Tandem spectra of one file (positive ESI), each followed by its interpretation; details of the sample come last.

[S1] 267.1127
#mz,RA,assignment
179.072,995,
180.058,939,
207.069,795,
211.066,519,
223.083,532,
224.072,1333,C14H10NO2+ (loss of C2H5N)
225.078,1383,
226.082,526,
234.080,726,
235.087,4966,C15H11N2O+ (loss of CH4O)
236.088,847,
251.081,1337,C15H11N2O2+ (loss of CH4)
252.090,10000,
253.092,1080,
254.093,453,
265.094,401,
267.112,788,C16H15N2O2+ (precursor)
Annotation: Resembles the [M+H]+ spectrum of 1-(Methylamino)-4-(2-hydroxyethylamino)anthraquinone (CNc1ccc(NCCO)c2c1C(=O)c1ccccc1C2=O, m/z 297.1234); the precursor differs by -CH2O. Formula C16H14N2O2, [M+H]+. The formula is firmer than the structure. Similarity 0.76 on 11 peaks. tR 7.2 min.

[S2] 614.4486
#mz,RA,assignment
103.039,10000,C4H7O3+
103.078,1160,
104.042,676,
117.092,660,C6H13O2+
119.071,950,C5H11O3+
121.084,822,C5H13O3+
131.070,1213,C6H11O3+
133.085,4058,C6H13O3+
147.065,2947,C6H11O4+
163.097,1187,C7H15O4+
169.194,1890,C12H25+
175.095,977,C8H15O4+
177.113,2147,C8H17O4+
178.118,826,
191.093,880,C8H15O5+
207.123,768,C9H19O5+
213.222,1589,C14H29O+
221.137,918,C10H21O5+
235.120,880,
236.121,714,
257.246,2930,C16H33O2+
265.165,928,C12H25O6+
279.144,746,C12H23O7+
302.281,692,
531.380,843,
561.395,875,C30H57O9+ (loss of 2 H2O + NH3)
597.426,934,C30H61O11+ (loss of NH3)
614.445,1776,C30H64NO11+ (precursor)
Annotation: Ion C30H64NO11+, likely [M+NH4]+ of C30H60O11; structure open. Class: Carboxylic acids and derivatives. Estimated probability 0.93. tR 8.8 min.
Chance of each structure for C30H60O11 [M+NH4]+: CCCCCCCCCCCCOCCOCCOCCOCCOCCOCCOCCOCCOCC(=O)O, p=23%; CCCCCCCCOCCOCCOCCOCCOCCOCCOCCOCCOCC(=O)OC(C)(C)C, p=19%; not listed, p=58%

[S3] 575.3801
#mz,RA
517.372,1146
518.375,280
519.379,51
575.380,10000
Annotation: Ion C28H56NaO10+, likely [M+Na]+ of C28H56O10; structure open. This ion alone may not settle the call. Estimated probability 0.92. tR 8.8 min.

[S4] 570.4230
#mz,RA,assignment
103.039,10000,C4H7O3+
103.075,828,C5H11O2+
117.090,820,C6H13O2+
131.071,2096,C6H11O3+
133.086,3376,C6H13O3+
147.066,3123,C6H11O4+
147.101,605,C7H15O3+
163.098,883,
169.196,2354,C12H25+
175.095,2084,C8H15O4+
177.113,2208,C8H17O4+
191.092,1371,C8H15O5+
207.123,767,C9H19O5+
213.220,1670,C14H29O+
215.127,1971,C11H19O4+
219.121,758,C10H19O5+
221.138,787,C10H21O5+
235.120,1445,
251.149,874,C11H23O6+
257.248,1873,C16H33O2+
280.143,551,
283.263,2903,C18H35O2+
301.273,1230,C18H37O3+
302.283,539,C21H36N+
339.199,592,C15H31O8+
385.208,903,C16H33O10+
517.371,530,C28H53O8+ (loss of 2 H2O + NH3)
570.425,1459,C28H60NO10+ (precursor)
Annotation: Ion C28H60NO10+, likely [M+NH4]+ of C28H56O10; structure open. Estimated probability 0.93. tR 8.8 min.
Chance of each structure for C28H56O10 [M+NH4]+: CCCCCCCCOCCOCCOCCOCCOCCOCCOCCOCC(=O)OC(C)(C)C, p=6%; CCCCCCCCCCCCOCCOCCOCCOCCOCCOCCOCCOCC(=O)O, p=6%; CCCCCCCCCCCCOC(=O)COCCOCCOCCOCCOCCOCCOCCO (in silico), p=3%; not listed, p=85%

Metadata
Species named by the depositors: Homo sapiens
Instrument: maXis
Health: no asthma
Material: child mattress dust
Title: Mattress Dust
Accession: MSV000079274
